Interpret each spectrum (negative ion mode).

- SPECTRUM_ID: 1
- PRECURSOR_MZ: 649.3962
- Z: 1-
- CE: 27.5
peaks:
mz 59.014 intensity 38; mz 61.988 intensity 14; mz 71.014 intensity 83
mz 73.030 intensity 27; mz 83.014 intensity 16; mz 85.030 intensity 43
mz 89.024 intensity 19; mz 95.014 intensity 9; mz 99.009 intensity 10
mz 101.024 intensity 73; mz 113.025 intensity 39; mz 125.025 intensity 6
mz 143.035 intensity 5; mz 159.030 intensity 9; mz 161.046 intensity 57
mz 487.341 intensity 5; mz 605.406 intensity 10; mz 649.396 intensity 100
Ion formula C36H57O10-; adduct and structure open.
Peaks: 649.396: C36H57O10- precursor | 605.406: C35H57O8- | 161.046: C6H9O5- | 159.030: C6H7O5- | 143.035: C6H7O4- | 125.025: C6H5O3- | 113.025: C5H5O3- | 101.024: C4H5O3- | 99.009: C4H3O3- | 95.014: C5H3O2- | 89.024: C3H5O3- | 85.030: C4H5O2- | 83.014: C4H3O2- | 73.030: C3H5O2- | 71.014: C3H3O2- | 59.014: C2H3O2-

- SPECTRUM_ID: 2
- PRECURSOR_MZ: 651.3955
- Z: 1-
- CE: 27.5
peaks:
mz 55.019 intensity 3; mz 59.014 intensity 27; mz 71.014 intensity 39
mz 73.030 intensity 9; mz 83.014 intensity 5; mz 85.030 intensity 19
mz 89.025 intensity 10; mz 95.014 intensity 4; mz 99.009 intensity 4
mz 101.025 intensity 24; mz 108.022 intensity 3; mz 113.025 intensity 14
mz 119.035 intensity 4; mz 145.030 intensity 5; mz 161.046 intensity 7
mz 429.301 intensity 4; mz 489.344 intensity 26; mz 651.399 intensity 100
Ion C32H59O13-, likely [M-H]- of C32H60O13; structure open.
Peaks: 651.399: C32H59O13- precursor | 489.344: C26H49O8- | 161.046: C6H9O5- | 145.030: C9H5O2- | 119.035: C4H7O4- | 113.025: C5H5O3- | 101.025: C4H5O3- | 99.009: C4H3O3- | 95.014: C5H3O2- | 89.025: C3H5O3- | 85.030: C4H5O2- | 83.014: C4H3O2- | 73.030: C3H5O2- | 71.014: C3H3O2- | 59.014: C2H3O2- | 55.019: C3H3O-

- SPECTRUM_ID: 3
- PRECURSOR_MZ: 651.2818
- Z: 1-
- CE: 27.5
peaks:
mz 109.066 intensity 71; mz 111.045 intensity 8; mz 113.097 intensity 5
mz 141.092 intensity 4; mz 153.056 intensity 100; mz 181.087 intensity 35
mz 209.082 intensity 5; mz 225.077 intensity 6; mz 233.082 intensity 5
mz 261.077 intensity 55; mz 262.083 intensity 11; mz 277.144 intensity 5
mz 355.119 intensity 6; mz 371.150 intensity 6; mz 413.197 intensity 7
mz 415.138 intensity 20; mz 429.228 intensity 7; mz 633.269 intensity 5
Ion C36H43O11-, likely [M-H]- of C36H44O11; structure open.
Peaks: 633.269: C36H41O10- | 429.228: C25H33O6- | 413.197: C24H29O6- | 371.150: C21H23O6- | 355.119: C20H19O6- | 277.144: C16H21O4- | 261.077: C14H13O5- | 233.082: C13H13O4- | 225.077: C11H13O5- | 209.082: C11H13O4- | 181.087: C10H13O3- | 153.056: C8H9O3- | 113.097: C7H13O- | 111.045: C6H7O2- | 109.066: C7H9O-

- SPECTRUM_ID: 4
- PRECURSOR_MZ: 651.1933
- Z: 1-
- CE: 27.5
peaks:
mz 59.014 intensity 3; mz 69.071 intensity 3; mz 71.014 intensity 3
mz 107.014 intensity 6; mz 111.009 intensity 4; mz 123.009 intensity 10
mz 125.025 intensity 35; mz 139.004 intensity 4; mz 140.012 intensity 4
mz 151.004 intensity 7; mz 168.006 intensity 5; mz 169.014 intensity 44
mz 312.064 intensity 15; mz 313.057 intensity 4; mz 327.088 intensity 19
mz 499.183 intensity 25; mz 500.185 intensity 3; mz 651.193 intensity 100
Ion C30H35O16-, likely [M-H]- of C30H36O16; structure open.
Peaks: 651.193: C30H35O16- precursor | 499.183: C23H31O12- | 327.088: C18H15O6- | 313.057: C13H13O9- | 312.064: C17H12O6-• | 169.014: C7H5O5- | 168.006: C7H4O5-• | 125.025: C6H5O3- | 111.009: C5H3O3- | 71.014: C3H3O2- | 69.071: C5H9- | 59.014: C2H3O2-

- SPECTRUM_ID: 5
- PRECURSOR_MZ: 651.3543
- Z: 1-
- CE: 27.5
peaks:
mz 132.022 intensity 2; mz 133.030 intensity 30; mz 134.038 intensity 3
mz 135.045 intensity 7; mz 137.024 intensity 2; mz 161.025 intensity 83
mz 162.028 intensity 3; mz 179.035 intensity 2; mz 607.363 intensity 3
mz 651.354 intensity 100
Ion C38H51O9-, likely [M-H]- of C38H52O9; structure open. Class: Steroids and steroid derivatives.
Peaks: 651.354: C38H51O9- precursor | 161.025: C9H5O3- | 135.045: C8H7O2- | 133.030: C8H5O2-

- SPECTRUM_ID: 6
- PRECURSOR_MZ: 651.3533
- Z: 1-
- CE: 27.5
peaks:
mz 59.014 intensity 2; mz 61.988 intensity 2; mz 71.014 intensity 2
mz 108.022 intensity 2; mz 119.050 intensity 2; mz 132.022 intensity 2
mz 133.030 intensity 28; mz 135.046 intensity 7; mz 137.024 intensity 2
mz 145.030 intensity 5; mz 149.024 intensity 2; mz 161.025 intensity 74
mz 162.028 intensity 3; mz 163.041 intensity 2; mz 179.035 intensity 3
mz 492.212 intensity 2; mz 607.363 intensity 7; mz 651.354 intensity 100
Ion C38H51O9-, likely [M-H]- of C38H52O9; structure open. Class: Steroids and steroid derivatives.
Peaks: 651.354: C38H51O9- precursor | 607.363: C37H51O7- | 161.025: C9H5O3- | 145.030: C9H5O2- | 135.046: C8H7O2- | 133.030: C8H5O2-

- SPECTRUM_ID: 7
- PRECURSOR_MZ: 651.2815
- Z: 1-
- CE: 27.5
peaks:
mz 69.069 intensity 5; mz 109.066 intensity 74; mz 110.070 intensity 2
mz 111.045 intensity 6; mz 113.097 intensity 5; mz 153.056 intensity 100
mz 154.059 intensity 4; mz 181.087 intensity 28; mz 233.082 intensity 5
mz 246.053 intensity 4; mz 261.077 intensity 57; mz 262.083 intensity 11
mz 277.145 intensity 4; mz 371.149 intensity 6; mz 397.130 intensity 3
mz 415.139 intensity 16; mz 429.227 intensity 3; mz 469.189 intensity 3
Ion C36H43O11-, likely [M-H]- of C36H44O11; structure open.
Peaks: 415.139: C22H23O8- | 371.149: C21H23O6- | 277.145: C16H21O4- | 261.077: C14H13O5- | 233.082: C13H13O4- | 181.087: C10H13O3- | 153.056: C8H9O3- | 113.097: C7H13O- | 111.045: C6H7O2- | 109.066: C7H9O-

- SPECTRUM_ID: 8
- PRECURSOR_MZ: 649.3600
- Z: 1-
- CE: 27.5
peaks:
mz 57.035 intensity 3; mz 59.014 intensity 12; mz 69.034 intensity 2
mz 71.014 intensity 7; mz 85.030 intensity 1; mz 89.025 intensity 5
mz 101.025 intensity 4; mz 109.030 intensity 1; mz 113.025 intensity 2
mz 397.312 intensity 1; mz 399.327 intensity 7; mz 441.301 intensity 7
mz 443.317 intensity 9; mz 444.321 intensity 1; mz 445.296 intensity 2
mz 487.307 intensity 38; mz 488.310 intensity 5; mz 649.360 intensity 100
Ion C35H53O11-, likely [M-H]- of C35H54O11; structure open.
Peaks: 649.360: C35H53O11- precursor | 487.307: C29H43O6- | 445.296: C27H41O5- | 443.317: C28H43O4- | 441.301: C28H41O4- | 399.327: C27H43O2- | 113.025: C5H5O3- | 101.025: C4H5O3- | 89.025: C3H5O3- | 71.014: C3H3O2- | 69.034: C4H5O- | 59.014: C2H3O2- | 57.035: C3H5O-

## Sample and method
Source given for the study: Callistemon rigidus
Acquired on: Q Exactive
Project: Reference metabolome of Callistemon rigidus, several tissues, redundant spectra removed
